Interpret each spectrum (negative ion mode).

Scan(title="S1", charge="1-", pepmass=117.0197, peak_list=[(117.020,125,"C4H5O4- (precursor)"),(102.022,100),(99.008,114,"C4H3O3-"),(73.030,1000,"C3H5O2-")])
Call: Ion C4H5O4-, likely [M-H]- of C4H6O4; structure open. RT = 42.6 min Energy setting: 37.
Possible structures for C4H6O4 [M-H]- (probability): 48% Succinic acid, O=C(O)CCC(=O)O; 5% Methylmalonic acid, CC(C(=O)O)C(=O)O; 4% CC(O)C(=O)C(=O)O; 43% something else

Scan(title="S2", charge="1-", pepmass=242.0650, peak_list=[(210.110,120),(174.078,227,"C7H12NO4-"),(170.044,128,"C5H9NNaO4-"),(130.088,130,"C6H12NO2-"),(102.056,1000,"C4H8NO2-")])
Call: Ion C8H13NNaO6-, likely [M-H+HCOONa]- of C7H13NO4; structure open. Class: Carboxylic acids and derivatives. This ion alone may not settle the call. RT = 41.4 min Energy setting: 37.

Scan(title="S3", charge="1-", pepmass=242.0652, peak_list=[(224.980,108),(210.777,115),(174.077,270,"C7H12NO4-"),(170.043,201,"C5H9NNaO4-"),(109.949,105),(102.056,1000,"C4H8NO2-"),(90.888,113)])
Call: Ion C8H13NNaO6-, likely [M-H+HCOONa]- of C7H13NO4; structure open. Class: Carboxylic acids and derivatives. This ion alone may not settle the call. RT = 42.2 min Energy setting: 37.

Scan(title="S4", charge="1-", pepmass=174.0776, peak_list=[(155.947,27),(102.056,1000,"C4H8NO2-"),(75.009,73,"C2H3O3-")])
Call: Ion C7H12NO4-, likely [M-H]- of C7H13NO4; structure open. Class: Carboxylic acids and derivatives. RT = 42.7 min Energy setting: 37.

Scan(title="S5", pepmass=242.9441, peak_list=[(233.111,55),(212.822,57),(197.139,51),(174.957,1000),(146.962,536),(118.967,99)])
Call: Not annotated. RT = 42.1 min Energy setting: 37.

Scan(title="S6", charge="1-", pepmass=174.0776, peak_list=[(155.947,28),(116.072,29),(102.056,1000,"C4H8NO2-"),(75.009,37)])
Call: Ion C7H12NO4-, likely [M-H]- of C7H13NO4; structure open. Class: Carboxylic acids and derivatives. RT = 41.0 min Energy setting: 37.

Scan(title="S7", charge="1-", pepmass=174.0776, peak_list=[(155.947,21),(116.072,23),(102.056,1000,"C4H8NO2-"),(75.009,30)])
Call: Ion C7H12NO4-, likely [M-H]- of C7H13NO4; structure open. Class: Carboxylic acids and derivatives. RT = 42.2 min Energy setting: 37.

Scan(title="S8", charge="1-", pepmass=174.0775, peak_list=[(116.072,27),(102.056,1000,"C4H8NO2-"),(75.009,69,"C2H3O3-")])
Call: Ion C7H12NO4-, likely [M-H]- of C7H13NO4; structure open. Class: Carboxylic acids and derivatives. RT = 41.8 min Energy setting: 37.

Scan(title="S9", charge="1-", pepmass=117.0198, peak_list=[(117.020,194,"C4H5O4- (precursor)"),(77.063,86),(73.030,1000,"C3H5O2-"),(54.051,88)])
Call: Ion C4H5O4-, likely [M-H]- of C4H6O4; structure open. RT = 40.9 min Energy setting: 37.
Possible structures for C4H6O4 [M-H]- (probability): 8% Succinic acid, O=C(O)CCC(=O)O; 7% CC(O)C(=O)C(=O)O; 3% Methylmalonic acid, CC(C(=O)O)C(=O)O; 82% something else

Scan(title="S10", charge="1-", pepmass=174.0776, peak_list=[(102.056,1000,"C4H8NO2-"),(75.009,76,"C2H3O3-")])
Call: Ion C7H12NO4-, likely [M-H]- of C7H13NO4; structure open. Class: Carboxylic acids and derivatives. RT = 41.4 min Energy setting: 37.

Scan(title="S11", charge="1-", pepmass=242.0653, peak_list=[(239.864,108),(174.078,216,"C7H12NO4-"),(170.045,169,"C5H9NNaO4-"),(102.056,1000,"C4H8NO2-"),(88.058,89),(71.089,86)])
Call: Ion C8H13NNaO6-, likely [M-H+HCOONa]- of C7H13NO4; structure open. Class: Carboxylic acids and derivatives. This ion alone may not settle the call. RT = 42.6 min Energy setting: 37.

Scan(title="S12", charge="1-", pepmass=242.0653, peak_list=[(174.079,187,"C7H12NO4-"),(130.088,136,"C6H12NO2-"),(123.122,108),(102.056,1000,"C4H8NO2-"),(91.928,108)])
Call: Ion C8H13NNaO6-, likely [M-H+HCOONa]- of C7H13NO4; structure open. This ion alone may not settle the call. RT = 43.1 min Energy setting: 37.

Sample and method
Sample origin: Mus musculus
Mass spectrometer: Thermo Q Exactive Plus Orbitrap
Study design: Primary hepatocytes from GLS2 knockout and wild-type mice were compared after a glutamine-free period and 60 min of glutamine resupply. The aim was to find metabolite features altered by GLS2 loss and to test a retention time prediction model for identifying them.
This injection: treatment: 5 mM glutamine resupply after glutamine-free medium; genotype: wild type; time: 60 min after glutamine; material: primary hepatocytes; chromatography: Other; HILICpak VT50 2D column (150 mm x 2.0 mm, 5 µm particle size, Shodex, Japan)
Title: GLS2KO vs WT mouse hepatocytes
